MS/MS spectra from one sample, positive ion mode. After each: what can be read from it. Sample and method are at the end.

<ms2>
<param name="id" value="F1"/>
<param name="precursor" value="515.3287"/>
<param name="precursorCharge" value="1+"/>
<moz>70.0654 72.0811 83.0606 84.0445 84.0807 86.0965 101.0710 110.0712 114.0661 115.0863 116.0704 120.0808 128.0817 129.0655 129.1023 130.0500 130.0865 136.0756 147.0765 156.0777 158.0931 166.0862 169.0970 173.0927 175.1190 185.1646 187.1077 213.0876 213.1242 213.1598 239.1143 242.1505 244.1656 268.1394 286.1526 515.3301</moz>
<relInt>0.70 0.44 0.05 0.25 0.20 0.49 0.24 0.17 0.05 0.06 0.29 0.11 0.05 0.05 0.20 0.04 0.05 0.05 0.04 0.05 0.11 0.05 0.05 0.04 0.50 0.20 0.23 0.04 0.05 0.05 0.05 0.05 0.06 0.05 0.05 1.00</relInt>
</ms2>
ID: Ion C22H43N8O6+, likely [M+H]+ of C22H42N8O6; structure open. It comes off at 0.5 min.
Peak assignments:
70.0654 C4H8N+
72.0811 C4H10N+
83.0606 C4H7N2+
84.0445 C4H6NO+
84.0807 C5H10N+
86.0965 C5H12N+
101.0710 C4H9N2O+
110.0712 C5H8N3+
114.0661 C4H8N3O+
115.0863 C5H11N2O+
116.0704 C5H10NO2+
120.0808 C8H10N+
128.0817 C5H10N3O+
129.0655 C5H9N2O2+
129.1023 C6H13N2O+
130.0500 C5H8NO3+
130.0865 C6H12NO2+
136.0756 C8H10NO+
147.0765 C5H11N2O3+
158.0931 C6H12N3O2+
166.0862 C9H12NO2+
169.0970 C8H13N2O2+
173.0927 C7H13N2O3+
175.1190 C6H15N4O2+
185.1646 C10H21N2O+
187.1077 C8H15N2O3+
213.1242 C10H17N2O3+
213.1598 C11H21N2O2+
239.1143 C10H15N4O3+
242.1505 C11H20N3O3+
244.1656 C11H22N3O3+
268.1394 C11H18N5O3+
515.3301 precursor

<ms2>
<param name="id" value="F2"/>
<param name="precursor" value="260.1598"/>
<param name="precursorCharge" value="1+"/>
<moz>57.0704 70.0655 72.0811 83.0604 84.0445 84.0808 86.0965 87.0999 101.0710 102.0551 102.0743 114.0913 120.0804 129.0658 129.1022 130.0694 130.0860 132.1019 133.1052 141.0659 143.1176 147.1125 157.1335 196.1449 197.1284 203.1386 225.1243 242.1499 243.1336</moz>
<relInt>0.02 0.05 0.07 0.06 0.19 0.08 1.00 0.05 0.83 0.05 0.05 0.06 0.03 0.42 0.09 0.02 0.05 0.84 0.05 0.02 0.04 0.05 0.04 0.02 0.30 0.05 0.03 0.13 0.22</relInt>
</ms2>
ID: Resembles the [M+H]+ spectrum of gamma-Glutamylleucine (CC(C)CC(NC(=O)CCC(N)C(=O)O)C(=O)O, m/z 261.1445); the precursor differs by +HN -O. Formula C11H21N3O4, [M+H]+. The link is tentative. It comes off at 0.8 min.
Peak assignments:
83.0604 C4H7N2+
84.0445 C4H6NO+
86.0965 C5H12N+
101.0710 C4H9N2O+
102.0551 C4H8NO2+
129.0658 C5H9N2O2+
132.1019 C6H14NO2+
141.0659 C6H9N2O2+
197.1284 C10H17N2O2+
242.1499 C11H20N3O3+
243.1336 C11H19N2O4+

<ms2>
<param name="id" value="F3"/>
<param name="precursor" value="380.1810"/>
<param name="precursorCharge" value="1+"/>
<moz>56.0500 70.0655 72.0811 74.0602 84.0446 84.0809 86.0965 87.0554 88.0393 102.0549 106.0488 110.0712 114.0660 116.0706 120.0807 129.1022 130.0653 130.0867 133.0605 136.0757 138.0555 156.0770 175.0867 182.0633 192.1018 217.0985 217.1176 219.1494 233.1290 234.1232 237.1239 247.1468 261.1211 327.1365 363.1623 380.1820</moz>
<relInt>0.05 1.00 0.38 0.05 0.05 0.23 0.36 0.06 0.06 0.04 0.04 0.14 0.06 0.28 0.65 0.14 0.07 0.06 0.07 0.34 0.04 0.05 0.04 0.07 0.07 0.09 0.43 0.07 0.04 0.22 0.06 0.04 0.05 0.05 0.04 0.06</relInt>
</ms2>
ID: Ion C18H26N3O6+, likely [M+H]+ of C18H25N3O6; structure open. It comes off at 0.9 min.
Ranked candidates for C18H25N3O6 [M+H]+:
Tyr-Pro-Thr, CC(O)C(NC(=O)C1CCCN1C(=O)C(N)Cc1ccc(O)cc1)C(=O)O (0.49)
Thr-Pro-Tyr, CC(O)C(N)C(=O)N1CCCC1C(=O)NC(Cc1ccc(O)cc1)C(=O)O (0.04)
other (0.47)
Peak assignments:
56.0500 C3H6N+
70.0655 C4H8N+
72.0811 C4H10N+
74.0602 C3H8NO+
84.0446 C4H6NO+
84.0809 C5H10N+
86.0965 C5H12N+
87.0554 C3H7N2O+
88.0393 C3H6NO2+
102.0549 C4H8NO2+
110.0712 C5H8N3+
114.0660 C4H8N3O+
116.0706 C5H10NO2+
120.0807 C8H10N+
129.1022 C6H13N2O+
130.0653 C9H8N+
130.0867 C6H12NO2+
133.0605 C4H9N2O3+
136.0757 C8H10NO+
138.0555 C7H8NO2+
156.0770 C6H10N3O2+
175.0867 C10H11N2O+
192.1018 C11H14NO2+
217.1176 C9H17N2O4+
219.1494 C13H19N2O+
233.1290 C13H17N2O2+
234.1232 C12H16N3O2+
237.1239 C12H17N2O3+
380.1820 precursor

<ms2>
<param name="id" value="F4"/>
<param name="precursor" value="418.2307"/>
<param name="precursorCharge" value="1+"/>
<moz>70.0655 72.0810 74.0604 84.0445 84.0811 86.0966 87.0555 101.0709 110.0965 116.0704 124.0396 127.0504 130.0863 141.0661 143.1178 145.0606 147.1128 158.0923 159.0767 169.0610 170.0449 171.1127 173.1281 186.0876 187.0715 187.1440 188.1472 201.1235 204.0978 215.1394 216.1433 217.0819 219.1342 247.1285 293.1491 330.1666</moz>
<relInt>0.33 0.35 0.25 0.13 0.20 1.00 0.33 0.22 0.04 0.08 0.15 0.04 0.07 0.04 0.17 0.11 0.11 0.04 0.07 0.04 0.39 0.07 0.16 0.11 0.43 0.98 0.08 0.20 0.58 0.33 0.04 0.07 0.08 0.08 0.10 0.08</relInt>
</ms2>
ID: Ion C17H32N5O7+, likely [M+H]+ of C17H31N5O7; structure open. It comes off at 0.8 min.
Ranked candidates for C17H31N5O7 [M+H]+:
CC(C)CC(NC(=O)C(N)C(C)O)C(=O)NC(CC(N)=O)C(=O)NC(C)C(=O)O (in silico) (0.10)
CCC(C)C(NC(=O)C(N)C(C)O)C(=O)NC(CC(N)=O)C(=O)NC(C)C(=O)O (in silico) (0.04)
other (0.86)
Peak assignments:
70.0655 C4H8N+
72.0810 C4H10N+
74.0604 C3H8NO+
84.0445 C4H6NO+
84.0811 C5H10N+
86.0966 C5H12N+
87.0555 C3H7N2O+
101.0709 C4H9N2O+
110.0965 C7H12N+
116.0704 C5H10NO2+
124.0396 C6H6NO2+
130.0863 C6H12NO2+
141.0661 C6H9N2O2+
143.1178 C7H15N2O+
145.0606 C5H9N2O3+
147.1128 C6H15N2O2+
159.0767 C6H11N2O3+
169.0610 C7H9N2O3+
170.0449 C7H8NO4+
171.1127 C8H15N2O2+
173.1281 C8H17N2O2+
186.0876 C7H12N3O3+
187.0715 C7H11N2O4+
187.1440 C9H19N2O2+
201.1235 C9H17N2O3+
204.0978 C7H14N3O4+
215.1394 C10H19N2O3+
217.0819 C8H13N2O5+
219.1342 C9H19N2O4+
247.1285 C10H19N2O5+
293.1491 C15H21N2O4+
330.1666 C14H24N3O6+

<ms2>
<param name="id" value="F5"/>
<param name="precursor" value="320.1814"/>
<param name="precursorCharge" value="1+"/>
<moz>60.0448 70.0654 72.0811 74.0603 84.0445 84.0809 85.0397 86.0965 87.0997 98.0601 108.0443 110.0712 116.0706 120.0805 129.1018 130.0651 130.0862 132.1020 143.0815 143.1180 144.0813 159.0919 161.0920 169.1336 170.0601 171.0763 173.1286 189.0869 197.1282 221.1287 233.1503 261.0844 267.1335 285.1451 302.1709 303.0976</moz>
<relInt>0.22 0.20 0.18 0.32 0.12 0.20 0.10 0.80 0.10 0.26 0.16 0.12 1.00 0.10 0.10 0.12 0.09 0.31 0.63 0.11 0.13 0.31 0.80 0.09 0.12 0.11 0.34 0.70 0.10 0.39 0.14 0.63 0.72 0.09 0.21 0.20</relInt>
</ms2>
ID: Ion C13H26N3O6+, likely [M+H]+ of C13H25N3O6; structure open. It comes off at 0.8 min.
Ranked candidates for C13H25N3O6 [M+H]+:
Ser-Thr-Ile, CCC(C)C(NC(=O)C(NC(=O)C(N)CO)C(C)O)C(=O)O (0.08)
Ser-Thr-Leu, CC(C)CC(NC(=O)C(NC(=O)C(N)CO)C(C)O)C(=O)O (0.06)
other (0.86)
Peak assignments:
60.0448 C2H6NO+
70.0654 C4H8N+
72.0811 C4H10N+
74.0603 C3H8NO+
84.0445 C4H6NO+
84.0809 C5H10N+
85.0397 C3H5N2O+
86.0965 C5H12N+
98.0601 C5H8NO+
108.0443 C6H6NO+
110.0712 C5H8N3+
116.0706 C5H10NO2+
120.0805 C8H10N+
129.1018 C6H13N2O+
130.0651 C9H8N+
130.0862 C6H12NO2+
132.1020 C6H14NO2+
143.0815 C6H11N2O2+
143.1180 C7H15N2O+
144.0813 C10H10N+
159.0919 C10H11N2+
161.0920 C6H13N2O3+
169.1336 C9H17N2O+
170.0601 C11H8NO+
171.0763 C7H11N2O3+
173.1286 C8H17N2O2+
189.0869 C7H13N2O4+
197.1282 C10H17N2O2+
221.1287 C12H17N2O2+
233.1503 C10H21N2O4+
267.1335 C13H19N2O4+
285.1451 C13H21N2O5+
302.1709 C13H24N3O5+

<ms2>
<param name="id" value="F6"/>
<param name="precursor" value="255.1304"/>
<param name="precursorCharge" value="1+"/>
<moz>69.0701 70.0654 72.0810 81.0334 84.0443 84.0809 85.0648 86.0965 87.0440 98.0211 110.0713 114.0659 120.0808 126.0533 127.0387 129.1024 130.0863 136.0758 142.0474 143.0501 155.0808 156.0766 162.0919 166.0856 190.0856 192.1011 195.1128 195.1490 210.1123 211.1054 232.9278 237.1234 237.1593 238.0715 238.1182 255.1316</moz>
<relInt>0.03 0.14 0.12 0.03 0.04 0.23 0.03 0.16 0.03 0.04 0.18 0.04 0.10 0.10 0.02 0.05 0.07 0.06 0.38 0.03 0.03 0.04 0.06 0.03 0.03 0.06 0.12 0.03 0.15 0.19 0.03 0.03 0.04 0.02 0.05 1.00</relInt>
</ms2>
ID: Ion C10H20N2NaO4+, likely [M+Na]+ of C10H20N2O4; structure open. Likely class: Carboxylic acids and derivatives. It comes off at 0.6 min.
Ranked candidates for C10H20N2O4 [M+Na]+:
Thr-Ile, CCC(C)C(NC(=O)C(N)C(C)O)C(=O)O (0.19)
Threonylleucine, CC(C)CC(NC(=O)C(N)C(C)O)C(=O)O (0.10)
Ile-Thr, CCC(C)C(N)C(=O)NC(C(=O)O)C(C)O (0.04)
other (0.67)
Peak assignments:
69.0701 C5H9+
70.0654 C4H8N+
72.0810 C4H10N+
81.0334 C5H5O+
84.0443 C4H6NO+
84.0809 C5H10N+
85.0648 C5H9O+
86.0965 C5H12N+
87.0440 C4H7O2+
98.0211 C2H5NNaO2+
120.0808 C8H10N+
126.0533 C4H9NNaO2+
127.0387 C6H7O3+
129.1024 C6H13N2O+
130.0863 C6H12NO2+
136.0758 C8H10NO+
142.0474 C4H9NNaO3+
155.0808 C7H11N2O2+
162.0919 C10H12NO+
166.0856 C9H12NO2+
195.1128 C10H15N2O2+
211.1054 C8H16N2NaO3+
255.1316 precursor

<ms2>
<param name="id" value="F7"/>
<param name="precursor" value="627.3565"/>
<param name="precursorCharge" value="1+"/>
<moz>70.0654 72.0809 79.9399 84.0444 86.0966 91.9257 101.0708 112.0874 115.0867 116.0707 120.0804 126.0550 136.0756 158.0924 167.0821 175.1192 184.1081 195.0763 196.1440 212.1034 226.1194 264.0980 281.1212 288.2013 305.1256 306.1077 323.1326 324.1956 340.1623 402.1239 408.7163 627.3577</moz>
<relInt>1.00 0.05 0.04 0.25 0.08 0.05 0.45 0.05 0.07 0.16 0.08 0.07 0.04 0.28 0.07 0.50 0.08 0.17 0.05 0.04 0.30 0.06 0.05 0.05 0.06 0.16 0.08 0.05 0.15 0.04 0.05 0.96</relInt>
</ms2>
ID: Ion C26H47N10O8+, likely [M+H]+ of C26H46N10O8; structure open. It comes off at 0.6 min.
Peak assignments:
70.0654 C4H8N+
72.0809 C4H10N+
84.0444 C4H6NO+
86.0966 C5H12N+
101.0708 C4H9N2O+
112.0874 C5H10N3+
115.0867 C5H11N2O+
116.0707 C5H10NO2+
120.0804 C8H10N+
126.0550 C6H8NO2+
136.0756 C8H10NO+
158.0924 C6H12N3O2+
167.0821 C8H11N2O2+
175.1192 C6H15N4O2+
184.1081 C8H14N3O2+
195.0763 C9H11N2O3+
196.1440 C10H18N3O+
212.1034 C9H14N3O3+
226.1194 C10H16N3O3+
306.1077 C14H16N3O5+
627.3577 precursor

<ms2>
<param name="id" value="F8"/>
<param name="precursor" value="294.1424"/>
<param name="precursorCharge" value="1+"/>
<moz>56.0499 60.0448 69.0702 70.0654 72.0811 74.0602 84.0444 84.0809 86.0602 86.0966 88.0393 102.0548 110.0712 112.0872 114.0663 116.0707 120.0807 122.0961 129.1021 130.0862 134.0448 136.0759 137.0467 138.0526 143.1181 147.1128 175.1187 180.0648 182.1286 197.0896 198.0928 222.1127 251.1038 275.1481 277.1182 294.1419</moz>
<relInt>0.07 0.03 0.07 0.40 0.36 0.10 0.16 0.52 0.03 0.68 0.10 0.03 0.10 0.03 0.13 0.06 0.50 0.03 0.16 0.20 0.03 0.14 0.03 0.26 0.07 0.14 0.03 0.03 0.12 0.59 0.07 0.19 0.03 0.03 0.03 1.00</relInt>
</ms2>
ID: Ion C12H21N3NaO4+, likely [M+Na]+ of C12H21N3O4; structure open. Another ion of the same compound would help confirm this. It comes off at 0.7 min.
Peak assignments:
56.0499 C3H6N+
60.0448 C2H6NO+
69.0702 C5H9+
70.0654 C4H8N+
72.0811 C4H10N+
74.0602 C3H8NO+
84.0444 C4H6NO+
84.0809 C5H10N+
86.0602 C4H8NO+
86.0966 C5H12N+
88.0393 C3H6NO2+
102.0548 C4H8NO2+
110.0712 C5H8N3+
114.0663 C4H8N3O+
116.0707 C5H10NO2+
120.0807 C8H10N+
122.0961 C8H12N+
129.1021 C6H13N2O+
130.0862 C6H12NO2+
134.0448 C4H8NO4+
136.0759 C8H10NO+
138.0526 C5H9NNaO2+
143.1181 C7H15N2O+
147.1128 C6H15N2O2+
180.0648 C9H10NO3+
182.1286 C9H16N3O+
197.0896 C7H14N2NaO3+
222.1127 C12H16NO3+
294.1419 precursor

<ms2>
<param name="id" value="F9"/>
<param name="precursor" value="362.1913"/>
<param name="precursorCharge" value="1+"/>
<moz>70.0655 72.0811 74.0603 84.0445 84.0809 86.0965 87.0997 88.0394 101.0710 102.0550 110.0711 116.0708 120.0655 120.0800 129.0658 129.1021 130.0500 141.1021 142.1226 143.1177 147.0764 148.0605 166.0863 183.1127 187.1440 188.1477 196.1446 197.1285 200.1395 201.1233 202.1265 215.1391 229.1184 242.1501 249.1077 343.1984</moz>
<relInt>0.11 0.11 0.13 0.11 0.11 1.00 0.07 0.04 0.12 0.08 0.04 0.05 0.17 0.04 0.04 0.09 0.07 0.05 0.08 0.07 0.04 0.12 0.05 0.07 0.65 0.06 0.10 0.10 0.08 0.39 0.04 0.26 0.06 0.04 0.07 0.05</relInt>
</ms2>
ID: Ion C15H28N3O7+, likely [M+H]+ of C15H27N3O7; structure open. It comes off at 0.5 min.
Ranked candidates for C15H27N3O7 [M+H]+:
Leu-Thr-Glu, CC(C)CC(N)C(=O)NC(C(=O)NC(CCC(=O)O)C(=O)O)C(C)O (0.12)
Ile-Thr-Glu, CCC(C)C(N)C(=O)NC(C(=O)NC(CCC(=O)O)C(=O)O)C(C)O (0.09)
other (0.79)
Peak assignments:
70.0655 C4H8N+
72.0811 C4H10N+
74.0603 C3H8NO+
84.0445 C4H6NO+
84.0809 C5H10N+
86.0965 C5H12N+
88.0394 C3H6NO2+
101.0710 C4H9N2O+
102.0550 C4H8NO2+
110.0711 C5H8N3+
116.0708 C5H10NO2+
120.0655 C4H10NO3+
120.0800 C8H10N+
129.0658 C5H9N2O2+
129.1021 C6H13N2O+
130.0500 C5H8NO3+
141.1021 C7H13N2O+
142.1226 C8H16NO+
143.1177 C7H15N2O+
147.0764 C5H11N2O3+
148.0605 C5H10NO4+
166.0863 C9H12NO2+
183.1127 C9H15N2O2+
187.1440 C9H19N2O2+
196.1446 C10H18N3O+
197.1285 C10H17N2O2+
200.1395 C9H18N3O2+
201.1233 C9H17N2O3+
215.1391 C10H19N2O3+
229.1184 C10H17N2O4+
249.1077 C9H17N2O6+

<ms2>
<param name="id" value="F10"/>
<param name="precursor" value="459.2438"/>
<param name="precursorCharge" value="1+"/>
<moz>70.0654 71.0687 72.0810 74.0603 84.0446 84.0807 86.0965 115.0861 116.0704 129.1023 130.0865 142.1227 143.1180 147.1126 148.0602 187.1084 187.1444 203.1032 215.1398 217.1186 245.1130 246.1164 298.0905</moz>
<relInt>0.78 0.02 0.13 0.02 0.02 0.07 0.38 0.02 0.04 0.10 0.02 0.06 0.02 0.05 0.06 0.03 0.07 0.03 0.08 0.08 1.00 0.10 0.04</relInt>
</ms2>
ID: Ion C20H35N4O8+, likely [M+H]+ of C20H34N4O8; structure open. It comes off at 0.7 min.
Peak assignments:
70.0654 C4H8N+
72.0810 C4H10N+
84.0807 C5H10N+
86.0965 C5H12N+
116.0704 C5H10NO2+
129.1023 C6H13N2O+
142.1227 C8H16NO+
147.1126 C6H15N2O2+
148.0602 C5H10NO4+
187.1444 C9H19N2O2+
215.1398 C10H19N2O3+
217.1186 C9H17N2O4+
245.1130 C10H17N2O5+

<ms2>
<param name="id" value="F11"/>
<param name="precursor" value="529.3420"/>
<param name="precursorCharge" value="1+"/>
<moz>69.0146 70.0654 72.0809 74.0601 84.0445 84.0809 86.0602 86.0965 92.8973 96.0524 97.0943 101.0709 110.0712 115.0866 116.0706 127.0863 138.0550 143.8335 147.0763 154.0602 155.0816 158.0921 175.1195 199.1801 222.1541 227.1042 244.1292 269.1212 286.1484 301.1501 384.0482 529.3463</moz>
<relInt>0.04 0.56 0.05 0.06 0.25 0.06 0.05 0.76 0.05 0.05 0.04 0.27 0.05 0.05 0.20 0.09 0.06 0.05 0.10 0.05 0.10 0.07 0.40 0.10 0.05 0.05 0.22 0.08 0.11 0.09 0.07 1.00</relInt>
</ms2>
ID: Ion C23H45N8O6+, likely [M+H]+ of C23H44N8O6; structure open. It comes off at 0.7 min.
Peak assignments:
70.0654 C4H8N+
72.0809 C4H10N+
74.0601 C3H8NO+
84.0445 C4H6NO+
84.0809 C5H10N+
86.0602 C4H8NO+
86.0965 C5H12N+
101.0709 C4H9N2O+
110.0712 C5H8N3+
115.0866 C5H11N2O+
116.0706 C5H10NO2+
127.0863 C6H11N2O+
138.0550 C7H8NO2+
147.0763 C5H11N2O3+
155.0816 C7H11N2O2+
158.0921 C6H12N3O2+
175.1195 C6H15N4O2+
199.1801 C11H23N2O+
227.1042 C11H11N6+
269.1212 C6H17N6O6+
301.1501 C12H21N4O5+
529.3463 precursor

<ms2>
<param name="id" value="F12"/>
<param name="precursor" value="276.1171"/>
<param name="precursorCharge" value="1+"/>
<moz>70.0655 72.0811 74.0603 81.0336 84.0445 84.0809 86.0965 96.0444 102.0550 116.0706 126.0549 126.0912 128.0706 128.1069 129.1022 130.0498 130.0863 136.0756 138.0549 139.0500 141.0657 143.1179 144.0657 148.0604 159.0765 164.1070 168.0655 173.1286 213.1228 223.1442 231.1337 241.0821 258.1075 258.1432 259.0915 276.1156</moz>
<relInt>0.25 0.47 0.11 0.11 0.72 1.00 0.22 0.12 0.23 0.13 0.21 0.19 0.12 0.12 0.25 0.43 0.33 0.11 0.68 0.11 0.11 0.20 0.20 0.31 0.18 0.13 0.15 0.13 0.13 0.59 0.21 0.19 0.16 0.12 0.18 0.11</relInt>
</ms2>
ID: Ion C10H18N3O6+, likely [M+H]+ of C10H17N3O6; structure open. It comes off at 0.3 min.
Ranked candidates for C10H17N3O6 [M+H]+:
Gln-Glu, NC(=O)CCC(N)C(=O)NC(CCC(=O)O)C(=O)O (0.10)
other (0.90)
Peak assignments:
70.0655 C4H8N+
72.0811 C4H10N+
74.0603 C3H8NO+
81.0336 C5H5O+
84.0445 C4H6NO+
84.0809 C5H10N+
86.0965 C5H12N+
96.0444 C5H6NO+
102.0550 C4H8NO2+
116.0706 C5H10NO2+
126.0549 C6H8NO2+
126.0912 C7H12NO+
128.0706 C6H10NO2+
128.1069 C7H14NO+
129.1022 C6H13N2O+
130.0498 C5H8NO3+
130.0863 C6H12NO2+
136.0756 C8H10NO+
138.0549 C7H8NO2+
139.0500 C6H7N2O2+
141.0657 C6H9N2O2+
143.1179 C7H15N2O+
144.0657 C6H10NO3+
148.0604 C5H10NO4+
159.0765 C6H11N2O3+
168.0655 C8H10NO3+
173.1286 C8H17N2O2+
241.0821 C10H13N2O5+
258.1075 C10H16N3O5+
259.0915 C10H15N2O6+

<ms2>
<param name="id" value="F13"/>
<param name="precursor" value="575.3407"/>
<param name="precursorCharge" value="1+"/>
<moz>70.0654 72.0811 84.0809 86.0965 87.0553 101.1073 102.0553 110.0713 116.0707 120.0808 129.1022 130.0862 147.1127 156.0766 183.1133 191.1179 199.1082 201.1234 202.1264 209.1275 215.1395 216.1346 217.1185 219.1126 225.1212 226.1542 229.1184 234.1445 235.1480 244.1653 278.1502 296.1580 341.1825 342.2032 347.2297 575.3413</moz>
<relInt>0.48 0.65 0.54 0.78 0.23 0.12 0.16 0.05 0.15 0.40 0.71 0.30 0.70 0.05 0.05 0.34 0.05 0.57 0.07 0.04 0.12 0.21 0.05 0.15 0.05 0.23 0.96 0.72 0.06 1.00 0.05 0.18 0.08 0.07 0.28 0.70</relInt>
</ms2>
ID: Ion C25H47N6O9+, likely [M+H]+ of C25H46N6O9; structure open. It comes off at 0.7 min.
Ranked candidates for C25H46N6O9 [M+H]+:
CCC(C)C(NC(=O)C(CCC(=O)O)NC(=O)C(N)C(C)C)C(=O)NC(CO)C(=O)NC(CCCCN)C(=O)O (in silico) (0.13)
other (0.87)
Peak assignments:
70.0654 C4H8N+
72.0811 C4H10N+
84.0809 C5H10N+
86.0965 C5H12N+
87.0553 C3H7N2O+
101.1073 C5H13N2+
102.0553 C4H8NO2+
110.0713 C5H8N3+
116.0707 C5H10NO2+
120.0808 C8H10N+
129.1022 C6H13N2O+
130.0862 C6H12NO2+
147.1127 C6H15N2O2+
156.0766 C6H10N3O2+
183.1133 C9H15N2O2+
191.1179 C11H15N2O+
199.1082 C9H15N2O3+
201.1234 C9H17N2O3+
209.1275 C11H17N2O2+
215.1395 C10H19N2O3+
216.1346 C9H18N3O3+
219.1126 C12H15N2O2+
226.1542 C11H20N3O2+
234.1445 C9H20N3O4+
244.1653 C11H22N3O3+
278.1502 C14H20N3O3+
342.2032 C16H28N3O5+
347.2297 C15H31N4O5+
575.3413 precursor

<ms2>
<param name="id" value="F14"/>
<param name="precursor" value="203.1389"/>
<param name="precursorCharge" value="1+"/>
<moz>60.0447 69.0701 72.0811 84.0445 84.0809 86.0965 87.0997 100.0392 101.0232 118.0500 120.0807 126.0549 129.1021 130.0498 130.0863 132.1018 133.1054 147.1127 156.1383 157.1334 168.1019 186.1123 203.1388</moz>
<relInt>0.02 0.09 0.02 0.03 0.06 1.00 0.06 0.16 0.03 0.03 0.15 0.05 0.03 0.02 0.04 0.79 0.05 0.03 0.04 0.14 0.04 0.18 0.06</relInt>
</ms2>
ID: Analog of Gly-Ile (CCC(C)C(NC(=O)CN)C(=O)O); mass difference +14.0157, +CH2. That gives C9H18N2O3 ([M+H]+). Treat the relationship as a lead only. It comes off at 0.7 min.
Peak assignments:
60.0447 C2H6NO+
69.0701 C5H9+
72.0811 C4H10N+
84.0445 C4H6NO+
84.0809 C5H10N+
86.0965 C5H12N+
120.0807 C8H10N+
129.1021 C6H13N2O+
130.0498 C5H8NO3+
130.0863 C6H12NO2+
132.1018 C6H14NO2+
147.1127 C6H15N2O2+
157.1334 C8H17N2O+
186.1123 C9H16NO3+
203.1388 precursor

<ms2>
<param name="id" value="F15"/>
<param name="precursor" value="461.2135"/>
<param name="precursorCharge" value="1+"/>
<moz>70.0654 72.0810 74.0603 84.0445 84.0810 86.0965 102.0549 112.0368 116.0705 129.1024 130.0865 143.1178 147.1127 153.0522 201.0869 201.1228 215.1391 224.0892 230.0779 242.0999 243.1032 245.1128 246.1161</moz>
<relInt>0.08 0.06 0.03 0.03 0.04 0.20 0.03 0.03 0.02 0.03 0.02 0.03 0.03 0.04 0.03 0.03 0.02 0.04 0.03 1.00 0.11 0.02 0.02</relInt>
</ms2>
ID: The ion is C18H34N2NaO10+. It comes off at 0.6 min.
Peak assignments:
70.0654 C4H8N+
72.0810 C4H10N+
86.0965 C5H12N+
242.0999 C9H17NNaO5+

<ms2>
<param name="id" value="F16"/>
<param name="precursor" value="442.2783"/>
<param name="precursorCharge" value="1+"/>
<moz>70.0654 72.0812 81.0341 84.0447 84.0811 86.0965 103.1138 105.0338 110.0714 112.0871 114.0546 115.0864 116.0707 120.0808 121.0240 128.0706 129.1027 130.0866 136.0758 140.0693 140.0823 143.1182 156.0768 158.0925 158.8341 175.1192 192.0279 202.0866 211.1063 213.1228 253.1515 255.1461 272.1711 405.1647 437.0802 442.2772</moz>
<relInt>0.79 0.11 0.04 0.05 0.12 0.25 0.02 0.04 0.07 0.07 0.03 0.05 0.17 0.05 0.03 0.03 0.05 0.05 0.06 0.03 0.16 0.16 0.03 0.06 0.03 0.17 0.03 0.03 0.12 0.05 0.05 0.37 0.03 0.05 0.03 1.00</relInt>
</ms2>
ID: Ion C19H36N7O5+, likely [M+H]+ of C19H35N7O5; structure open. It comes off at 0.7 min.
Peak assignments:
70.0654 C4H8N+
72.0812 C4H10N+
81.0341 C5H5O+
84.0447 C4H6NO+
84.0811 C5H10N+
86.0965 C5H12N+
105.0338 C7H5O+
110.0714 C5H8N3+
112.0871 C5H10N3+
115.0864 C5H11N2O+
116.0707 C5H10NO2+
120.0808 C8H10N+
129.1027 C6H13N2O+
130.0866 C6H12NO2+
136.0758 C8H10NO+
140.0823 C6H10N3O+
143.1182 C7H15N2O+
158.0925 C6H12N3O2+
175.1192 C6H15N4O2+
211.1063 C8H13N5O2+•
213.1228 C10H17N2O3+
253.1515 C8H21N4O5+
255.1461 C11H19N4O3+
272.1711 C11H22N5O3+
442.2772 precursor

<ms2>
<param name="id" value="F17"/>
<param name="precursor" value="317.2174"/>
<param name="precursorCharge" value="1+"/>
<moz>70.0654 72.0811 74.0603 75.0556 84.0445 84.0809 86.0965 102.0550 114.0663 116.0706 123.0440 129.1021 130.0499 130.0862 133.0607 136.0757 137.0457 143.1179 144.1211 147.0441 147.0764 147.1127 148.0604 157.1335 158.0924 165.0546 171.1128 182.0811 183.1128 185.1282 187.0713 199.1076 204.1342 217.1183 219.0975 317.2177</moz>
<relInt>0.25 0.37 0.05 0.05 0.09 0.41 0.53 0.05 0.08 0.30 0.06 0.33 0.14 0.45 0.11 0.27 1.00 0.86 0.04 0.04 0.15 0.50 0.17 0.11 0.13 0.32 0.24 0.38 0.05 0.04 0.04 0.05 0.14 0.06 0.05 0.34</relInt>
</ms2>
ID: Ion C14H29N4O4+, likely [M+H]+ of C14H28N4O4; structure open. Likely class: Polypeptides. It comes off at 0.4 min.
Ranked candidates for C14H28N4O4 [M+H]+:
glycylisoleucyllysine, CCC(C)C(NC(=O)CN)C(=O)NC(CCCCN)C(=O)O (0.06)
leucylglycyllysine, CC(C)CC(N)C(=O)NCC(=O)NC(CCCCN)C(=O)O (0.03)
isoleucylglycyllysine, CCC(C)C(N)C(=O)NCC(=O)NC(CCCCN)C(=O)O (0.03)
other (0.88)
Peak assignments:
70.0654 C4H8N+
72.0811 C4H10N+
74.0603 C3H8NO+
75.0556 C2H7N2O+
84.0445 C4H6NO+
84.0809 C5H10N+
86.0965 C5H12N+
102.0550 C4H8NO2+
114.0663 C4H8N3O+
116.0706 C5H10NO2+
123.0440 C7H7O2+
129.1021 C6H13N2O+
130.0499 C5H8NO3+
130.0862 C6H12NO2+
133.0607 C4H9N2O3+
136.0757 C8H10NO+
137.0457 C5H5N4O+
143.1179 C7H15N2O+
147.0441 C9H7O2+
147.0764 C5H11N2O3+
147.1127 C6H15N2O2+
148.0604 C5H10NO4+
157.1335 C8H17N2O+
158.0924 C6H12N3O2+
165.0546 C9H9O3+
171.1128 C8H15N2O2+
183.1128 C9H15N2O2+
185.1282 C9H17N2O2+
187.0713 C7H11N2O4+
199.1076 C9H15N2O3+
204.1342 C8H18N3O3+
217.1183 C9H17N2O4+
317.2177 precursor

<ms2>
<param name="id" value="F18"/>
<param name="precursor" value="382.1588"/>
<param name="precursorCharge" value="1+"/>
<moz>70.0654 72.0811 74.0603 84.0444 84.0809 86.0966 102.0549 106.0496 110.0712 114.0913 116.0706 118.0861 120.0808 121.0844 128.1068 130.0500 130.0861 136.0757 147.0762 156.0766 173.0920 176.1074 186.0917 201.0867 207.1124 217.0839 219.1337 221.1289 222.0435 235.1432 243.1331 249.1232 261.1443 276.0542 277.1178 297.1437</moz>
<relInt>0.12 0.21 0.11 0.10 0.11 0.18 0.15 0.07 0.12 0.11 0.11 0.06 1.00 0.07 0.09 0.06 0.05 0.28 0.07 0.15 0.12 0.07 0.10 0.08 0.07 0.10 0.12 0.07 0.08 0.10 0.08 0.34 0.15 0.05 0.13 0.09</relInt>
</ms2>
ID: Ion C17H24N3O7+, likely [M+H]+ of C17H23N3O7; structure open. It comes off at 0.6 min.
Ranked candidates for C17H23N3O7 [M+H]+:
Phe-Glu-Ser, NC(Cc1ccccc1)C(=O)NC(CCC(=O)O)C(=O)NC(CO)C(=O)O (0.24)
Glu-Phe-Ser, NC(CCC(=O)O)C(=O)NC(Cc1ccccc1)C(=O)NC(CO)C(=O)O (0.10)
other (0.66)
Peak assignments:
70.0654 C4H8N+
72.0811 C4H10N+
74.0603 C3H8NO+
84.0444 C4H6NO+
84.0809 C5H10N+
86.0966 C5H12N+
102.0549 C4H8NO2+
106.0496 C3H8NO3+
110.0712 C5H8N3+
114.0913 C6H12NO+
116.0706 C5H10NO2+
118.0861 C5H12NO2+
120.0808 C8H10N+
128.1068 C7H14NO+
130.0500 C5H8NO3+
130.0861 C6H12NO2+
136.0757 C8H10NO+
147.0762 C5H11N2O3+
156.0766 C6H10N3O2+
173.0920 C7H13N2O3+
176.1074 C11H14NO+
186.0917 C12H12NO+
201.0867 C8H13N2O4+
207.1124 C11H15N2O2+
219.1337 C9H19N2O4+
221.1289 C12H17N2O2+
235.1432 C13H19N2O2+
243.1331 C11H19N2O4+
249.1232 C13H17N2O3+
261.1443 C11H21N2O5+
277.1178 C14H17N2O4+
297.1437 C14H21N2O5+

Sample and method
Organism or sample type: Mus musculus
Instrument: Q Exactive
Preparation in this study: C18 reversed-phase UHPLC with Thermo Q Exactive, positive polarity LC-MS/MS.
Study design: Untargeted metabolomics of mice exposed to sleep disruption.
Treatment: sleep disruption (group not specified)
Method: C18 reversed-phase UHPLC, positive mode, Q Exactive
Strain: C57BL/6N
Project: ONR MouseStudy
Tags: Sleep disruption
